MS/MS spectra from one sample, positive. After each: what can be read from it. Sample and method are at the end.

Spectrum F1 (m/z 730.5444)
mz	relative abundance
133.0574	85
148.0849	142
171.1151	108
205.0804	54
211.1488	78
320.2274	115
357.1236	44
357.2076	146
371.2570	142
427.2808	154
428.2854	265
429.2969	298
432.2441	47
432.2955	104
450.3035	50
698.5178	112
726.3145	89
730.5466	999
No confident match or formula. RT = 17.8 min

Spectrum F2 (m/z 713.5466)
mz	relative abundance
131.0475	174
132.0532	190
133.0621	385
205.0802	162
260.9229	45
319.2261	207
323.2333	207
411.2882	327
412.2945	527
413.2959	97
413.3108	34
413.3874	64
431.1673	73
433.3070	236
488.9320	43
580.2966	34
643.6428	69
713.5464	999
Not annotated. RT = 17.8 min

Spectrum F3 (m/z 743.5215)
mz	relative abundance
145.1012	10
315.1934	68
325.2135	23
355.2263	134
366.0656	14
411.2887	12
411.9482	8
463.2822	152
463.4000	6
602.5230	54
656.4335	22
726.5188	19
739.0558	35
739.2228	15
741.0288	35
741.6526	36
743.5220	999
Unknown. RT = 17.8 min

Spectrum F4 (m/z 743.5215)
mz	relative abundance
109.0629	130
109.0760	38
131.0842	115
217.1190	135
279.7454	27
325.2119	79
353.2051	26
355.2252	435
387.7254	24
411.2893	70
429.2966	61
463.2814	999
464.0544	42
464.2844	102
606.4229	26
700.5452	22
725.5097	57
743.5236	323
Unassigned. RT = 17.8 min

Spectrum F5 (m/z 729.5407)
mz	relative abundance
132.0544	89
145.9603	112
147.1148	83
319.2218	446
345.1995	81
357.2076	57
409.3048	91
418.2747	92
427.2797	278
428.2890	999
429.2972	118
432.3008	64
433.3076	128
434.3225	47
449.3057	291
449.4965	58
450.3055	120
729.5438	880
Not annotated. RT = 17.8 min

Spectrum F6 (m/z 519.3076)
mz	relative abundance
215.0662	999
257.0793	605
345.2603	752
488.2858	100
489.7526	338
Unknown. RT = 17.9 min

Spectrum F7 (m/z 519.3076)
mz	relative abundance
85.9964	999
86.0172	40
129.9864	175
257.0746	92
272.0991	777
No annotation. RT = 18.0 min

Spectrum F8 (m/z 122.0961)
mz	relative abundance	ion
42.0333	53	C2H4N+
53.0368	91
77.0385	94	C6H5+
79.0534	177	C6H7+
81.0697	129	C6H9+
90.8965	11
107.0695	57
122.0960	999	C8H12N+ precursor
Ion formula C8H12N+; adduct and structure open. RT = 18.0 min

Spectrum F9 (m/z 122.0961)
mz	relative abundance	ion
41.0375	353
51.0225	81	C4H3+
53.0392	23
65.0383	92	C5H5+
66.0453	163
68.0484	65	C4H6N+
77.0382	359	C6H5+
79.0540	937	C6H7+
79.0873	27
80.0490	147	C5H6N+
80.0610	277
80.1001	19
82.0649	57
92.0485	114	C6H6N+
106.0654	999	C7H8N+
106.1181	36
107.0735	146	C7H9N+•
120.0774	52
Likely formula C8H11N ([M+H]+, ion C8H12N+). RT = 18.0 min.
Possible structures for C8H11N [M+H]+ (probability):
- 2,4,6-Trimethylpyridine, Cc1cc(C)nc(C)c1 (0.28)
- 2,3,6-trimethylpyridine, Cc1ccc(C)c(C)n1 (0.06)
- 2,3,5-Trimethylpyridine, Cc1cnc(C)c(C)c1 (0.04)
- none of these (0.62)

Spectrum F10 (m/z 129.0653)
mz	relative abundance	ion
43.0171	130	C2H3O+
59.0600	670	C2H7N2+
59.9554	12
60.0442	999	C2H6NO+
83.0597	348	C4H7N2+
101.0695	61
Ion formula C5H9N2O2+; adduct and structure open. RT = 18.0 min

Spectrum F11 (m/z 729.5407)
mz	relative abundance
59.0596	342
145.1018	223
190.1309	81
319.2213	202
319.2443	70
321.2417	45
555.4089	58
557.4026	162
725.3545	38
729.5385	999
No confident match or formula. RT = 18.0 min

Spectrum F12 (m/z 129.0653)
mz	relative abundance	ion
42.0328	373	C2H4N+
43.0172	999	C2H3O+
43.0523	24
59.0598	624	C2H7N2+
60.0437	233	C2H6NO+
71.0482	126	C4H7O+
Ion formula C5H9N2O2+; adduct and structure open. RT = 18.1 min

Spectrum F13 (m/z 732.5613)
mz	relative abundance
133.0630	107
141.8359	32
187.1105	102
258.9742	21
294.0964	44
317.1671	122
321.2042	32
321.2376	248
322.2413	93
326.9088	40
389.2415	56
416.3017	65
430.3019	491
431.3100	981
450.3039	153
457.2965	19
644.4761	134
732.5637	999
Unassigned. RT = 18.1 min

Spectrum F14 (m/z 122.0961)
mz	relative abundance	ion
51.0227	49	C4H3+
53.0374	219
65.8908	33
77.0375	192	C6H5+
78.0335	31
79.0542	999	C6H7+
106.0653	87	C7H8N+
Ion formula C8H12N+; adduct and structure open. Class: Pyridines and derivatives. RT = 18.1 min

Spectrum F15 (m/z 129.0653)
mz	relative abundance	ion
42.0339	95	C2H4N+
43.0173	221	C2H3O+
59.0600	999	C2H7N2+
59.9928	45
60.0439	794	C2H6NO+
83.0594	416	C4H7N2+
83.1060	19
87.0538	112
105.0610	18
Ion formula C5H9N2O2+; adduct and structure open. RT = 18.1 min

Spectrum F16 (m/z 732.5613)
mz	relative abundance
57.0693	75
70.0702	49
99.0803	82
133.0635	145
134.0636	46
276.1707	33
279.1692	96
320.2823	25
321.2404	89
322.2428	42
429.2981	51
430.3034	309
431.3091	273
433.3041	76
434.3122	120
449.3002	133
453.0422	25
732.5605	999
Not annotated. RT = 18.1 min

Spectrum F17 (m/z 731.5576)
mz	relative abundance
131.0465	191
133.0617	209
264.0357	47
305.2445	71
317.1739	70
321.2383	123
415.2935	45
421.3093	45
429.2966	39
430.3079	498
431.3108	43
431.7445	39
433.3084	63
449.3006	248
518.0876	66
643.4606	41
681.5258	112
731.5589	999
No confident match or formula. RT = 18.1 min

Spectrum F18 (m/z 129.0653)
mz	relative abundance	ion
42.0330	684	C2H4N+
42.0562	23
42.0673	15
43.0162	46
59.0599	903	C2H7N2+
60.0440	999	C2H6NO+
60.0862	18
83.0601	60	C4H7N2+
Ion formula C5H9N2O2+; adduct and structure open. RT = 18.2 min

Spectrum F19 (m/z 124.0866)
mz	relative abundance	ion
42.0329	999	C2H4N+
42.0669	28
83.0607	682	C4H7N2+
109.0803	128
124.0866	912	C6H10N3+ precursor
Ion formula C6H10N3+; adduct and structure open. RT = 18.2 min

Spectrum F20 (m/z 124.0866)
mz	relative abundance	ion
42.0330	785	C2H4N+
42.0664	14
66.0319	74
83.0602	342	C4H7N2+
107.0605	72	C6H7N2+
124.0866	999	C6H10N3+ precursor
Ion formula C6H10N3+; adduct and structure open. RT = 18.3 min

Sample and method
Source: Aspergillus section Flavi
Acquired on: Agilent Quadrupole Time-of-Flight LC/MS
Time: 7 days
Medium: Czapek yeast agar (CYA)
Extract: isopropanol:ethyl acetate (1:3) with 1% formic acid
Material: agar culture plugs
Study: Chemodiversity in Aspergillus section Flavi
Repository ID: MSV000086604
